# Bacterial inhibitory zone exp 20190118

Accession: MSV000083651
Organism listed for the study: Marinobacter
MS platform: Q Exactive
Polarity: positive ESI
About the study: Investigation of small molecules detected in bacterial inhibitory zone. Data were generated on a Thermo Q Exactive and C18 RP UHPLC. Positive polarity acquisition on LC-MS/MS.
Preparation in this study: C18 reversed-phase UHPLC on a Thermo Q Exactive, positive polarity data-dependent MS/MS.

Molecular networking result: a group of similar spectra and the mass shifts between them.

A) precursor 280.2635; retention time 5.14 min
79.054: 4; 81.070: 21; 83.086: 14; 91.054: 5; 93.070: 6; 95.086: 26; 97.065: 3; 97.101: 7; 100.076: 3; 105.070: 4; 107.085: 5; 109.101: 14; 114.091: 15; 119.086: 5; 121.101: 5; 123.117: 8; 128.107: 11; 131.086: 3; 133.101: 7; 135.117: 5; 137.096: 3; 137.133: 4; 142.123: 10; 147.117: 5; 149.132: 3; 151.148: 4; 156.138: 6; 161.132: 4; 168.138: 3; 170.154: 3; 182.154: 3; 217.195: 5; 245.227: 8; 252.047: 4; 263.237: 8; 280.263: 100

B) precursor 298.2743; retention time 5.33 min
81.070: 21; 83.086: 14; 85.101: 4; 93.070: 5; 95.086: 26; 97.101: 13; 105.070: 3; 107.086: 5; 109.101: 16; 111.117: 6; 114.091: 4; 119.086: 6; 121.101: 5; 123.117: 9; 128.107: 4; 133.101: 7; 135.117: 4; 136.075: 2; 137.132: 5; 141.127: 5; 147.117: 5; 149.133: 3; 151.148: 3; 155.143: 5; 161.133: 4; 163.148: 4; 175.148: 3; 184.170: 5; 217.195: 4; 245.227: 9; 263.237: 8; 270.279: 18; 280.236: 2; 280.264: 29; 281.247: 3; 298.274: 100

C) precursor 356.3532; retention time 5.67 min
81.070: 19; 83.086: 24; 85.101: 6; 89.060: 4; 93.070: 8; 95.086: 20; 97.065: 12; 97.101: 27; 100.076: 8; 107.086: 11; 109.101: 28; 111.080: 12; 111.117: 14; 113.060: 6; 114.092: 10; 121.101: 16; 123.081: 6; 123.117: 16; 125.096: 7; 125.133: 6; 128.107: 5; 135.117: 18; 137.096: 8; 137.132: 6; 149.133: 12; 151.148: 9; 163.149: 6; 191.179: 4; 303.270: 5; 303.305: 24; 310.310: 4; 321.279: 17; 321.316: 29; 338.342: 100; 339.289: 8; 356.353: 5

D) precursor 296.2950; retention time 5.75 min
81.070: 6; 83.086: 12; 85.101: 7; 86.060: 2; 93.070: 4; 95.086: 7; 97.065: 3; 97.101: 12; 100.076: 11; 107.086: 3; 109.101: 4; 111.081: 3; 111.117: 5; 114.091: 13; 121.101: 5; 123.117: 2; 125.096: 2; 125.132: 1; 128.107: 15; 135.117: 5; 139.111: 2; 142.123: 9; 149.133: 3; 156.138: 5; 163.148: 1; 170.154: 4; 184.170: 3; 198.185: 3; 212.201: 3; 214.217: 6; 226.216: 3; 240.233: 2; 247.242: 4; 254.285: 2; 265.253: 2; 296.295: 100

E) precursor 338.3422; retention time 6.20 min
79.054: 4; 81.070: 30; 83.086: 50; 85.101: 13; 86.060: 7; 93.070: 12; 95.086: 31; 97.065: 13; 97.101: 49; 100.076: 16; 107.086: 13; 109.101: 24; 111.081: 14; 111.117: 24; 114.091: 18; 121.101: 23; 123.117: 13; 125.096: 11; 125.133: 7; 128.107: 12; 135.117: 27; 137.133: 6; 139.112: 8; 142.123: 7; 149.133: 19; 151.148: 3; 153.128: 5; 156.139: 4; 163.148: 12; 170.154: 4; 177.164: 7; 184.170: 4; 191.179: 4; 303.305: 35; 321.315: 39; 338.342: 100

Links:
D to E: +42.047, +C3H6
A to E: +58.079, +C4H10
E to C: +18.011, +H2O
A to B: +18.011, +H2O

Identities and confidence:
E: Fragment formulas: 321.315 C22H41O+, 303.305 C22H39+, 97.101 C7H13+, 95.086 C7H11+, 83.086 C6H11+, 81.070 C6H9+. Ion C22H44NO+, likely [M+H]+ of C22H43NO; structure open. Class: Fatty Acyls. Confidence 0.97.
D: Ion C19H38NO+, likely [M+H]+ of C19H37NO; structure open. Confidence 0.79.
A: Composition C18H34NO+; not identified further. Confidence 0.99.
C: Composition C22H46NO2+; not identified further. Class: Fatty Acyls.
B: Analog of FA 18:2; mass difference +17.0265, +H3N. That gives C18H36NO2+. The link is tentative.
